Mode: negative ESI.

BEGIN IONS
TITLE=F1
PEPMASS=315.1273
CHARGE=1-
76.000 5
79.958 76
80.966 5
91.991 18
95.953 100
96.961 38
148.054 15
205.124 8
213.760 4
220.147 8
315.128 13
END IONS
Likely formula C15H24O5S ([M-H]-, ion C15H23O5S-). (p = 0.98). Retention time: 48 s. Energy setting: 53.
Peak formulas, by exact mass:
  m/z 80.966 HO3S-
  m/z 96.961 HO4S-
  m/z 205.124 C13H17O2-
  m/z 315.128 C15H23O5S- precursor

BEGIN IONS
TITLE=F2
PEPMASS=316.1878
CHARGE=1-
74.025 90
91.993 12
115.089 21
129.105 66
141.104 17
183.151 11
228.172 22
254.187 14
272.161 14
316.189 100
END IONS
Likely formula C14H27N3O5 ([M-H]-, ion C14H26N3O5-). (p = 0.98). Retention time: 564 s. Energy setting: 53.
Peak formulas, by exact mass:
  m/z 74.025 C2H4NO2-
  m/z 141.104 C7H13N2O-
  m/z 183.151 C10H19N2O-
  m/z 228.172 C11H22N3O2- loss of C3H4O3
  m/z 254.187 C13H24N3O2- loss of CH2O3
  m/z 272.161 C12H22N3O4- loss of C2H4O
  m/z 316.189 C14H26N3O5- precursor
Chance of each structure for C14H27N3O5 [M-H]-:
  Leu-Val-Ser, CC(C)CC(N)C(=O)NC(C(=O)NC(CO)C(=O)O)C(C)C: 0.06
  Ile-Val-Ser, CCC(C)C(N)C(=O)NC(C(=O)NC(CO)C(=O)O)C(C)C: 0.04
  other: 0.90

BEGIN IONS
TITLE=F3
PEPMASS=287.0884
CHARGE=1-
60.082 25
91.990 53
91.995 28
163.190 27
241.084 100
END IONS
Tentative composition C11H15N2O7-. (p = 0.85). Retention time: 111 s. Energy setting: 53.
Peak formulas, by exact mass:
  m/z 60.082 C3H10N-
  m/z 241.084 C10H13N2O5- loss of CH2O2

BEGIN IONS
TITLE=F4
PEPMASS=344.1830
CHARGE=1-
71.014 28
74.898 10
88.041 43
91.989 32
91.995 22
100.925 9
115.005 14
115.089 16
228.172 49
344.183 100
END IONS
Ion formula C15H26N3O6-; adduct and structure open. (p = 0.99). Retention time: 538 s. Energy setting: 53.
Peak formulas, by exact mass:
  m/z 71.014 C3H3O2-
  m/z 88.041 C3H6NO2-
  m/z 228.172 C11H22N3O2-
  m/z 344.183 C15H26N3O6- precursor

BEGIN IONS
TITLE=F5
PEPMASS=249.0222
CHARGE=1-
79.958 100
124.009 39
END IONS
Ion formula C4H13N2O6S2-; adduct and structure open. Class: Organic sulfonic acids and derivatives. (p = 0.95). Retention time: 656 s. Energy setting: 53.

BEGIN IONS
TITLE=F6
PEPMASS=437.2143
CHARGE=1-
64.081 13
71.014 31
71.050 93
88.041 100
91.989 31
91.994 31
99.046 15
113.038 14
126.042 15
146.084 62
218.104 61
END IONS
Ion formula C18H33N2O10-; adduct and structure open. Class: Organooxygen compounds. (p = 0.99). Retention time: 104 s. Energy setting: 53.
Peak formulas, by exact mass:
  m/z 71.014 C3H3O2-
  m/z 71.050 C4H7O-
  m/z 88.041 C3H6NO2-
  m/z 99.046 C5H7O2-
  m/z 126.042 C2H8NO5-
  m/z 218.104 C9H16NO5-

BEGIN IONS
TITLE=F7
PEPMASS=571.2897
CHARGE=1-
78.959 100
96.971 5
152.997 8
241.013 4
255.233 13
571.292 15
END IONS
Level 3: LPI 16:0 | C25H49O12P | [M-H]-. Retention time: 473 s. Energy setting: 53.
Peak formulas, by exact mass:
  m/z 78.959 O3P-
  m/z 96.971 H2O4P-
  m/z 241.013 C6H10O8P-
  m/z 255.233 C16H31O2-
  m/z 571.292 C25H48O12P- precursor

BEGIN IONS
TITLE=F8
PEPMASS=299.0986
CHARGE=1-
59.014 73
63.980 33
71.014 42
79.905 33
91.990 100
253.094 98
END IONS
Ion formula C10H19O10-; adduct and structure open. (p = 1.00). Retention time: 516 s. Energy setting: 53.
Peak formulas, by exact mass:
  m/z 59.014 C2H3O2-
  m/z 71.014 C3H3O2-
  m/z 253.094 C9H17O8- loss of CH2O2

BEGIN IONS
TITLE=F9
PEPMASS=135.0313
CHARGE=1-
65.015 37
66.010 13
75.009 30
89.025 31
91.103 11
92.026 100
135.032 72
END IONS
Ion formula C5H3N4O-; adduct and structure open. (p = 1.00). Retention time: 743 s. Energy setting: 53.
Peak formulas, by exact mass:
  m/z 65.015 C3HN2- loss of C2H2N2O
  m/z 92.026 C4H2N3- loss of HNCO
  m/z 135.032 C5H3N4O- precursor

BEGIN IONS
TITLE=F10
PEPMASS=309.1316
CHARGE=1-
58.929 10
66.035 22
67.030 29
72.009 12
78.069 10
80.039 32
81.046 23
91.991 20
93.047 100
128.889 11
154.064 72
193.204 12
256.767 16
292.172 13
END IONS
Ion formula C12H17N6O4-; adduct and structure open. Class: Carboxylic acids and derivatives. Another ion of the same compound would help confirm this. (p = 0.91). Retention time: 967 s. Energy setting: 53.
Peak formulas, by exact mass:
  m/z 66.035 C4H4N-
  m/z 67.030 C3H3N2-
  m/z 72.009 C2H2NO2-
  m/z 80.039 C4H4N2-•
  m/z 81.046 C4H5N2-
  m/z 93.047 C5H5N2-
  m/z 154.064 C8H10O3-•

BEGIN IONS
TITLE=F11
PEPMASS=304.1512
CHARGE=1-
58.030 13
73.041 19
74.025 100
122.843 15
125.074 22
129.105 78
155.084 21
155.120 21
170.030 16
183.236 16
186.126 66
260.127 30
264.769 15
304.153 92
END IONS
Likely formula C12H23N3O6 ([M-H]-, ion C12H22N3O6-). (p = 0.96). Retention time: 669 s. Energy setting: 53.
Peak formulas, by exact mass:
  m/z 58.030 C2H4NO-
  m/z 73.041 C2H5N2O-
  m/z 74.025 C2H4NO2-
  m/z 155.120 C8H15N2O-
  m/z 186.126 C8H16N3O2-
  m/z 304.153 C12H22N3O6- precursor
Chance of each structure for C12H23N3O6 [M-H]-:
  Ser-Val-Thr, CC(C)C(NC(=O)C(N)CO)C(=O)NC(C(=O)O)C(C)O: 0.25
  Thr-Val-Ser, CC(C)C(NC(=O)C(N)C(C)O)C(=O)NC(CO)C(=O)O: 0.05
  other: 0.70

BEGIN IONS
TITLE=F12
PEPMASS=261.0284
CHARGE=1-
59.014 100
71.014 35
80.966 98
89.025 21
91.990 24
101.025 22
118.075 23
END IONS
Best formula C6H14O9S as [M-H]-; not identified further. Retention time: 769 s. Energy setting: 53.
Peak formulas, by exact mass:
  m/z 59.014 C2H3O2-
  m/z 71.014 C3H3O2-
  m/z 80.966 HO3S-
  m/z 89.025 C3H5O3-
  m/z 101.025 C4H5O3-

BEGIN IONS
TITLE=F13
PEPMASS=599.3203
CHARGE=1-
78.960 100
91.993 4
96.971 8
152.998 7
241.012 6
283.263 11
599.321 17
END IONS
LPI 18:0, C27H53O12P, [M-H]-; lysophosphatidylinositol by its class-specific fragments. Retention time: 470 s. Energy setting: 53.
Peak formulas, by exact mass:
  m/z 78.960 O3P-
  m/z 241.012 C6H10O8P-
  m/z 599.321 C27H52O12P- precursor

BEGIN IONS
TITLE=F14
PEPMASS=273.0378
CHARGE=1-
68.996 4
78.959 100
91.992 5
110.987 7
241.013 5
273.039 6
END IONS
Likely formula C7H15O9P ([M-H]-, ion C7H14O9P-). (p = 1.00). Retention time: 775 s. Energy setting: 53.
Peak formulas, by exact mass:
  m/z 78.959 O3P-
  m/z 241.013 C6H10O8P- loss of CH4O
  m/z 273.039 C7H14O9P- precursor
Chance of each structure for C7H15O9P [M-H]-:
  COP(=O)(O)OC1C(O)C(O)C(O)C(O)C1O: 0.48
  COP(=O)(O)OC1OC(CO)C(O)C(O)C1O: 0.09
  COC1C(O)C(O)C(O)C(O)C1OP(=O)(O)O: 0.04
  other: 0.39

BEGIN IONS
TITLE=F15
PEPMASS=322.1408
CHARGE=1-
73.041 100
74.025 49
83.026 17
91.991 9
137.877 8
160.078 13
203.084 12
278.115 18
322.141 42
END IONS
Likely formula C15H21N3O5 ([M-H]-, ion C15H20N3O5-). (p = 0.99). Retention time: 593 s. Energy setting: 53.
Peak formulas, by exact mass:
  m/z 73.041 C2H5N2O-
  m/z 74.025 C2H4NO2-
  m/z 83.026 C3H3N2O-
  m/z 278.115 C13H16N3O4- loss of C2H4O
  m/z 322.141 C15H20N3O5- precursor
Chance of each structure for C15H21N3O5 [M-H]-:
  Thr-Phe-Gly, CC(O)C(N)C(=O)NC(Cc1ccccc1)C(=O)NCC(=O)O: 0.17
  Gly-Phe-Thr, CC(O)C(NC(=O)C(Cc1ccccc1)NC(=O)CN)C(=O)O: 0.14
  other: 0.69

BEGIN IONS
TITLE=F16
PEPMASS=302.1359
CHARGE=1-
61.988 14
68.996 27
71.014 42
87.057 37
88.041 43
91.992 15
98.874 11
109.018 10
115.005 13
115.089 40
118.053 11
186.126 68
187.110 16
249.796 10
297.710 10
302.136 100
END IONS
Ion formula C12H20N3O6-; adduct and structure open. (p = 0.95). Retention time: 672 s. Energy setting: 53.
Peak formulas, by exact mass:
  m/z 71.014 C3H3O2-
  m/z 87.057 C3H7N2O-
  m/z 88.041 C3H6NO2-
  m/z 187.110 C8H15N2O3-
  m/z 302.136 C12H20N3O6- precursor

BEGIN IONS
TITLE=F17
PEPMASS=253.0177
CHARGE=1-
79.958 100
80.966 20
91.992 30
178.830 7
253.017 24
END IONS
Likely formula C11H10O5S ([M-H]-, ion C11H9O5S-). (p = 0.98). Retention time: 118 s. Energy setting: 53.
Peak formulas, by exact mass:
  m/z 80.966 HO3S-
  m/z 253.017 C11H9O5S- precursor
Chance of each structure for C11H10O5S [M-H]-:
  menadione sulfonic acid, CC1(S(=O)(=O)O)CC(=O)c2ccccc2C1=O: 0.21
  other: 0.79

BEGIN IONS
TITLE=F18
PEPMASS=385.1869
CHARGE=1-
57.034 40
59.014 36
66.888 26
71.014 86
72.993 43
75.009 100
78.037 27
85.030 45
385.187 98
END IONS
Likely formula C19H30O8 ([M-H]-, ion C19H29O8-). (p = 0.93). Retention time: 104 s. Energy setting: 53.
Peak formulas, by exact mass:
  m/z 57.034 C3H5O-
  m/z 59.014 C2H3O2-
  m/z 71.014 C3H3O2-
  m/z 72.993 C2HO3-
  m/z 75.009 C2H3O3-
  m/z 85.030 C4H5O2-
  m/z 385.187 C19H29O8- precursor

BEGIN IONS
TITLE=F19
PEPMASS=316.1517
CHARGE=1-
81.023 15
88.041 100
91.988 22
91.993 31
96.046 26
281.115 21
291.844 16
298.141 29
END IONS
Likely formula C13H23N3O6 ([M-H]-, ion C13H22N3O6-). (p = 0.95). Retention time: 577 s. Energy setting: 53.
Peak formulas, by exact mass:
  m/z 81.023 C4H3NO-•
  m/z 88.041 C3H6NO2-
  m/z 96.046 C5H6NO-
  m/z 281.115 C13H17N2O5- loss of H2O + NH3
  m/z 298.141 C13H20N3O5- loss of H2O
Chance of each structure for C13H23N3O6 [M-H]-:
  Asp-Ile-Ala, CCC(C)C(NC(=O)C(N)CC(=O)O)C(=O)NC(C)C(=O)O: 0.11
  Asp-Leu-Ala, CC(C)CC(NC(=O)C(N)CC(=O)O)C(=O)NC(C)C(=O)O: 0.06
  other: 0.83

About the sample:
Sample origin: Mus musculus
MS platform: Thermo Q Exactive Orbitrap
Preparation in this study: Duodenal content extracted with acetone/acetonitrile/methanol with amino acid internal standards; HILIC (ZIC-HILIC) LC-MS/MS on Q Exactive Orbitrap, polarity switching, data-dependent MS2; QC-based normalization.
Treatment: intracerebroventricular leptin
Time: 4 h after injection
Material: duodenum intestinal content
Dose: 3 µg per mouse
Run details: sample source: Intestinal content
Dataset: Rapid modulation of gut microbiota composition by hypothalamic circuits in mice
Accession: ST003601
